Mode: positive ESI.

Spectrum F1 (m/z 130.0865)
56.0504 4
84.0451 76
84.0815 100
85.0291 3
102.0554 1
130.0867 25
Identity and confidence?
Ion formula C6H12NO2+; adduct and structure open. Class: Carboxylic acids and derivatives. Possibly formed in the source. Estimated probability 1.00. RT = 0.2 min

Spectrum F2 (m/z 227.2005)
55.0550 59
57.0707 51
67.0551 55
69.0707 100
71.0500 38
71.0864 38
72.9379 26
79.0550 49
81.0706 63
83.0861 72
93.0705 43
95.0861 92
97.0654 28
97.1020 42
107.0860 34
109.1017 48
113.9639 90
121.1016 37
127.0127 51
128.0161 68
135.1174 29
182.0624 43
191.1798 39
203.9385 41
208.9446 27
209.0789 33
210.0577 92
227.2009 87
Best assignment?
Ion formula C14H27O2+; adduct and structure open. Estimated probability 0.99. RT = 1.4 min

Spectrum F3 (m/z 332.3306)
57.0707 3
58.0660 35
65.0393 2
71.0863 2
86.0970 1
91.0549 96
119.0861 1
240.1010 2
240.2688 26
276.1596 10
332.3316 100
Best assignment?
Ion formula C23H42N+; adduct and structure open. Class: Benzene and substituted derivatives. Estimated probability 1.00. RT = 3.0 min

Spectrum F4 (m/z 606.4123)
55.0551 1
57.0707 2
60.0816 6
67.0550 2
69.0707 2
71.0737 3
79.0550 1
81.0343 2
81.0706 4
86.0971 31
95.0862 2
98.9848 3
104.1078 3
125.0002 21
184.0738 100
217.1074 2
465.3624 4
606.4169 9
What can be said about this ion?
C31H61NO8P+; most likely C31H60NO8P as [M+H]+. No structure assigned. Class: Glycerophospholipids. Estimated probability 0.97. RT = 3.1 min

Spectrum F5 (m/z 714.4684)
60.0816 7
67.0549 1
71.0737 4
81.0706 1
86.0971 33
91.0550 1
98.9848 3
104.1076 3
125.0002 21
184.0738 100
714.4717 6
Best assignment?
Ion formula C38H69NO9P+; adduct and structure open. Class: Glycerophospholipids. Estimated probability 0.90. RT = 3.2 min

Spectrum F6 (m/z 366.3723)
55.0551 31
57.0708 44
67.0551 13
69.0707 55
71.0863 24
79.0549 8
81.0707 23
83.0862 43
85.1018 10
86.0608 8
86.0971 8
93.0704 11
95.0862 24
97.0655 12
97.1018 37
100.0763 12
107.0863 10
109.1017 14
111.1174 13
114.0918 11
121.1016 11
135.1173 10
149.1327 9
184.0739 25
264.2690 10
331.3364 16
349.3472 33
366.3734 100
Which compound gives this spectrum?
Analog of FA 18:1 amide; mass difference +84.0939, +C6H12. 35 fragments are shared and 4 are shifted. Formula C24H47NO, [M+H]+. Probably C6H12 more (longer chain); the site is not known. RT = 3.7 min

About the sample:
Organism or sample type: Mus musculus
MS platform: Q Exactive Plus
Treatment: influenza A virus infection
Latitude and longitude as deposited: 35.19 N, 97.44 W
Material: lung tissue
Health: influenza
Method: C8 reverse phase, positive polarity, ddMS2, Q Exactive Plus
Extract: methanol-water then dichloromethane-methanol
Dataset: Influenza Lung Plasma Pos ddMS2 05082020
